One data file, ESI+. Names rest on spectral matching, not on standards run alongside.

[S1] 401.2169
(83.049, 13) "C5H7O+"
(101.060, 45) "C5H9O2+"
(111.044, 100) "C6H7O2+"
(129.055, 75)
(147.065, 21) "C6H11O4+"
(165.091, 1)
(183.102, 33) "C10H15O3+"
(201.112, 93) "C10H17O4+"
(255.159, 6) "C14H23O4+"
(311.149, 2)
(329.160, 2)
(401.217, 3) "C20H33O8+ precursor"
Composition C20H33O8+; not identified further. Class: Carboxylic acids and derivatives. Estimated probability 1.00. Retention time: 7.4 min.

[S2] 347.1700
(83.049, 9) "C5H7O+"
(101.060, 45) "C5H9O2+"
(111.044, 88) "C6H7O2+"
(129.055, 80)
(147.065, 30) "C6H11O4+"
(183.102, 18) "C10H15O3+"
(201.112, 100) "C10H17O4+"
(311.149, 1)
Composition C16H27O8+; not identified further. Estimated probability 1.00. Retention time: 7.4 min.

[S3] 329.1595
(83.049, 14) "C5H7O+"
(101.060, 59) "C5H9O2+"
(111.044, 100) "C6H7O2+"
(129.055, 74)
(147.065, 27) "C6H11O4+"
(153.091, 1)
(183.102, 20) "C10H15O3+"
(201.112, 69) "C10H17O4+"
Composition C16H25O7+; not identified further. Estimated probability 0.99. Retention time: 7.4 min.

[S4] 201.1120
(83.049, 20) "C5H7O+"
(101.060, 76) "C5H9O2+"
(111.044, 100) "C6H7O2+ loss of C4H10O2"
(129.055, 60)
(147.065, 19) "C6H11O4+ loss of C4H6"
(155.107, 1)
(183.102, 9) "C10H15O3+ loss of H2O"
(201.112, 14) "C10H17O4+ precursor"
Composition C10H17O4+; not identified further. May be an in-source fragment. Estimated probability 1.00. Retention time: 7.4 min.

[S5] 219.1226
(83.049, 15) "C5H7O+"
(100.076, 2)
(101.060, 100) "C5H9O2+"
(102.063, 1)
(111.044, 85) "C6H7O2+"
(112.047, 1)
(129.055, 92)
(130.058, 2)
(147.065, 74) "C6H11O4+ loss of C4H8O"
(148.069, 1)
(159.117, 2)
(177.091, 1)
Ion C10H19O5+, likely [M+H]+ of C10H18O5; structure open. Estimated probability 0.99. Retention time: 7.5 min.
Possible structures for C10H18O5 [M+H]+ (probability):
  6-(2-hydroxybutoxy)-6-oxohexanoic acid, CCC(O)COC(=O)CCCCC(=O)O, p=7%
  6-(3-hydroxybutoxy)-6-oxohexanoic acid, CC(O)CCOC(=O)CCCCC(=O)O, p=6%
  AA-BD linear, O=C(O)CCCCC(=O)OCCCCO, p=5%
  not listed, p=82%

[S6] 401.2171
(83.049, 15) "C5H7O+"
(84.053, 5)
(101.060, 53) "C5H9O2+"
(102.063, 18)
(103.064, 7)
(111.044, 100) "C6H7O2+"
(112.047, 40)
(113.049, 11)
(119.085, 1)
(129.055, 98)
(130.058, 39)
(131.060, 14)
(147.065, 55) "C6H11O4+"
(148.069, 21)
(149.071, 8)
(165.091, 1)
(183.102, 27) "C10H15O3+"
(184.105, 21)
(185.107, 18)
(201.112, 68) "C10H17O4+"
(202.116, 60)
(203.117, 63)
(255.159, 3)
(256.163, 4)
(257.165, 6)
(313.155, 2)
(331.165, 4)
(385.214, 1)
Composition C20H33O8+; not identified further. Estimated probability 0.91. Retention time: 7.5 min.

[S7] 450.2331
(83.049, 4) "C5H7O+"
(87.044, 3)
(101.060, 24) "C5H9O2+"
(111.044, 45) "C6H7O2+"
(129.055, 57)
(147.065, 39) "C6H11O4+"
(183.102, 13) "C10H15O3+"
(201.112, 100) "C10H17O4+"
(311.149, 3)
(329.160, 9) "C16H25O7+"
(347.170, 1)
Ion C20H36NO10+, likely [M+NH4]+ of C20H32O10; structure open. Class: Carboxylic acids and derivatives. Estimated probability 0.97. Retention time: 7.5 min.

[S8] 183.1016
(79.054, 2)
(81.070, 6) "C6H9+"
(83.049, 33) "C5H7O+"
(85.065, 2)
(91.054, 3)
(93.070, 3)
(95.049, 6) "C6H7O+ loss of C4H8O2"
(95.086, 6) "C7H11+ loss of C3H4O3"
(97.065, 1)
(99.044, 2)
(101.060, 14) "C5H9O2+ loss of C5H6O"
(105.070, 2)
(107.086, 6) "C8H11+ loss of C2H4O3"
(109.065, 3)
(109.101, 4)
(111.044, 100) "C6H7O2+ loss of C4H8O"
(113.964, 2)
(119.086, 4) "C9H11+ loss of CH2O2 + H2O"
(121.101, 3)
(123.044, 2)
(123.080, 6) "C8H11O+ loss of C2H4O2"
(123.117, 3)
(125.097, 2)
(129.055, 71)
(137.060, 1)
(137.096, 4) "C9H13O+ loss of CH2O2"
(141.067, 2)
(147.065, 2)
(147.081, 1)
(147.117, 1)
(151.076, 3)
(151.112, 1)
(155.086, 1)
(165.091, 5) "C10H13O2+ loss of H2O"
(167.107, 2)
(183.102, 21) "C10H15O3+ precursor"
Composition C10H15O3+; not identified further. May be an in-source fragment. Estimated probability 1.00. Co-elutes with S2, which gives this ion as a fragment: possibly formed in the source. Retention time: 7.5 min.

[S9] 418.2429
(83.049, 5) "C5H7O+"
(101.060, 23) "C5H9O2+"
(111.044, 50) "C6H7O2+"
(129.055, 58)
(147.065, 34) "C6H11O4+"
(183.102, 26) "C10H15O3+"
(195.065, 1)
(201.112, 100) "C10H17O4+"
(223.133, 2)
(251.129, 2)
(255.159, 5) "C14H23O4+"
(311.149, 4)
(329.160, 9)
(347.171, 1)
(383.208, 2)
(401.218, 21) "C20H33O8+ loss of NH3"
Formula C20H32O8, ion [M+NH4]+. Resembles (AA-BD)2 cylic (C1CCCOC(=O)CCCCC(=O)OCCCCOC(=O)CCCCC(=O)O1) but not peak for peak; possibly an isomer. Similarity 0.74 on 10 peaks. Retention time: 7.5 min.

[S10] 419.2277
(83.049, 8) "C5H7O+"
(101.060, 42) "C5H9O2+"
(111.044, 85) "C6H7O2+"
(129.055, 82)
(147.065, 28) "C6H11O4+"
(183.102, 19) "C10H15O3+"
(201.112, 100) "C10H17O4+"
(255.159, 2) "C14H23O4+"
(311.149, 3)
(329.160, 4) "C16H25O7+ loss of C4H10O2"
(401.218, 1) "C20H33O8+ loss of H2O"
Tentative: (AA-BD)2 linear (C20H34O9, [M+H]+), O=C(O)CCCCC(=O)OCCCCOC(=O)CCCCC(=O)OCCCCO, or a close isomer. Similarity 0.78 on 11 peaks. Retention time: 7.5 min.

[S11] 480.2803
(83.049, 6) "C5H7O+"
(101.060, 18) "C5H9O2+"
(111.044, 43) "C6H7O2+"
(127.075, 1)
(129.055, 30)
(147.065, 9) "C6H11O4+"
(155.070, 32) "C8H11O3+"
(173.081, 100) "C8H13O4+"
(183.102, 10) "C10H15O3+"
(201.112, 32) "C10H17O4+"
(227.128, 5) "C12H19O4+"
(245.139, 16) "C12H21O5+"
(329.160, 2)
(373.186, 74)
(401.218, 2)
(445.244, 3)
Ion C22H42NO10+, likely [M+NH4]+ of C22H38O10; structure open. Estimated probability 0.99. Retention time: 7.5 min.

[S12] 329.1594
(79.054, 2)
(81.070, 3)
(83.049, 17) "C5H7O+"
(93.070, 2)
(95.086, 3)
(97.065, 2)
(99.081, 1)
(101.060, 66) "C5H9O2+"
(105.070, 2)
(107.086, 3)
(109.065, 6) "C7H9O+"
(109.101, 2)
(111.044, 99) "C6H7O2+"
(111.080, 3)
(115.076, 2)
(119.086, 3)
(121.101, 2)
(123.081, 2)
(129.055, 100)
(131.086, 2)
(133.101, 2)
(135.081, 1)
(137.096, 1)
(145.101, 2)
(147.065, 58) "C6H11O4+"
(147.117, 1)
(153.091, 2)
(159.117, 2)
(161.133, 2)
(171.117, 1)
(183.102, 27) "C10H15O3+"
(189.127, 1)
(201.112, 90) "C10H17O4+"
(219.175, 2)
(275.201, 3)
(293.211, 3)
Composition C16H25O7+; not identified further. Estimated probability 0.99. Retention time: 7.5 min.
Possible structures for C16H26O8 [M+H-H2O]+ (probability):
  6-[4-(5-carboxypentanoyloxy)butoxy]-6-oxohexanoic acid, O=C(O)CCCCC(=O)OCCCCOC(=O)CCCCC(=O)O, p=16%
  6-[3-(5-carboxypentanoyloxy)butoxy]-6-oxohexanoic acid, CC(CCOC(=O)CCCCC(=O)O)OC(=O)CCCCC(=O)O, p=12%
  CC(COC(=O)CCCCC(=O)O)COC(=O)CCCCC(=O)O, p=12%
  not listed, p=60%

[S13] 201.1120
(77.006, 2)
(81.070, 2)
(83.049, 22) "C5H7O+"
(83.086, 1)
(91.021, 1)
(95.086, 5) "C7H11+"
(101.060, 100) "C5H9O2+"
(107.086, 1)
(109.101, 2)
(111.044, 82) "C6H7O2+ loss of C4H10O2"
(129.055, 74)
(147.065, 30) "C6H11O4+ loss of C4H6"
(151.148, 1)
(183.102, 8) "C10H15O3+ loss of H2O"
(201.112, 10) "C10H17O4+ precursor"
Composition C10H17O4+; not identified further. May be an in-source fragment. Estimated probability 1.00. Retention time: 7.6 min.

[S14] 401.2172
(83.049, 12) "C5H7O+"
(101.060, 42) "C5H9O2+"
(107.086, 1)
(111.044, 85) "C6H7O2+"
(119.085, 1)
(129.055, 79)
(147.065, 38) "C6H11O4+"
(153.091, 1)
(165.091, 1)
(183.102, 33) "C10H15O3+"
(201.112, 100) "C10H17O4+"
(255.159, 7) "C14H23O4+"
(311.149, 2)
(329.160, 3)
(401.219, 4) "C20H33O8+ precursor"
Composition C20H33O8+; not identified further. Class: Carboxylic acids and derivatives. Estimated probability 1.00. Retention time: 7.6 min.

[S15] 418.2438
(83.049, 5) "C5H7O+"
(101.060, 21) "C5H9O2+"
(111.044, 47) "C6H7O2+"
(129.055, 55)
(147.065, 30) "C6H11O4+"
(165.091, 1)
(183.102, 25) "C10H15O3+"
(201.112, 100) "C10H17O4+"
(255.159, 6) "C14H23O4+"
(311.149, 4)
(329.160, 11)
(347.169, 1)
(383.209, 2)
(401.218, 25) "C20H33O8+ loss of NH3"
Tentative: (AA-BD)2 cylic (C20H32O8, [M+NH4]+), O=C1CCCCC(=O)OCCCCOC(=O)CCCCC(=O)OCCCCO1, or a close isomer. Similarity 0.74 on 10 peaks. Retention time: 7.6 min.

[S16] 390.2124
(83.050, 13) "C5H7O+"
(85.065, 3)
(91.887, 3)
(93.070, 5) "C7H9+"
(97.065, 4)
(101.060, 11) "C5H9O2+"
(107.085, 4)
(109.065, 4) "C7H9O+"
(111.044, 34) "C6H7O2+"
(111.081, 4)
(112.048, 3)
(125.060, 4)
(127.075, 6) "C7H11O2+"
(128.080, 3)
(129.055, 11)
(137.060, 7) "C8H9O2+"
(143.086, 3)
(147.065, 5) "C6H11O4+"
(153.055, 4) "C8H9O3+"
(155.071, 100) "C8H11O3+"
(155.107, 12) "C9H15O2+"
(156.074, 51)
(169.087, 7) "C9H13O3+"
(171.118, 5) "C13H15+"
(173.081, 67) "C8H13O4+"
(174.085, 14)
(209.117, 5) "C12H17O3+"
(217.107, 10) "C10H17O5+"
(218.111, 11)
(227.127, 7)
(291.195, 5)
(345.154, 33) "C16H25O8+ loss of C2H7N"
(355.153, 4)
(355.194, 5)
(372.182, 5)
(373.190, 34)
Ion C18H32NO8+, likely [M+NH4]+ of C18H28O8; structure open. Estimated probability 0.97. Retention time: 7.6 min.

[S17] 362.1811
(83.049, 4) "C5H7O+"
(83.086, 2)
(101.060, 2)
(111.044, 11) "C6H7O2+"
(127.075, 3)
(129.055, 1)
(155.070, 65) "C8H11O3+"
(173.081, 49) "C8H13O4+"
(199.097, 3)
(217.107, 28) "C10H17O5+"
(345.155, 100) "C16H25O8+ loss of NH3"
Ion C16H28NO8+, likely [M+NH4]+ of C16H24O8; structure open. Class: Carboxylic acids and derivatives. Estimated probability 0.99. Retention time: 7.6 min.
Possible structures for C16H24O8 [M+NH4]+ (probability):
  1,4,11,14-tetraoxacycloicosane-5,10,15,20-tetrone, O=C1CCCCC(=O)OCCOC(=O)CCCCC(=O)OCCO1, p=44%
  1,6,11,16-tetraoxacycloicosane-2,5,12,15-tetrone, O=C1CCC(=O)OCCCCOC(=O)CCC(=O)OCCCCO1, p=3%
  not listed, p=53%

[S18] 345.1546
(83.049, 12) "C5H7O+"
(83.086, 3)
(85.065, 1)
(89.023, 2)
(101.060, 6) "C5H9O2+"
(111.044, 25) "C6H7O2+"
(111.080, 1)
(113.060, 3)
(127.075, 6) "C7H11O2+"
(129.055, 3)
(137.060, 1)
(155.070, 100) "C8H11O3+"
(173.081, 69) "C8H13O4+"
(199.097, 3)
(217.107, 34) "C10H17O5+"
(345.155, 57) "C16H25O8+ precursor"
Composition C16H25O8+; not identified further. Estimated probability 0.92. Retention time: 7.6 min.

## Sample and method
Source given for the study: environmental samples
Instrument: Q Exactive
Study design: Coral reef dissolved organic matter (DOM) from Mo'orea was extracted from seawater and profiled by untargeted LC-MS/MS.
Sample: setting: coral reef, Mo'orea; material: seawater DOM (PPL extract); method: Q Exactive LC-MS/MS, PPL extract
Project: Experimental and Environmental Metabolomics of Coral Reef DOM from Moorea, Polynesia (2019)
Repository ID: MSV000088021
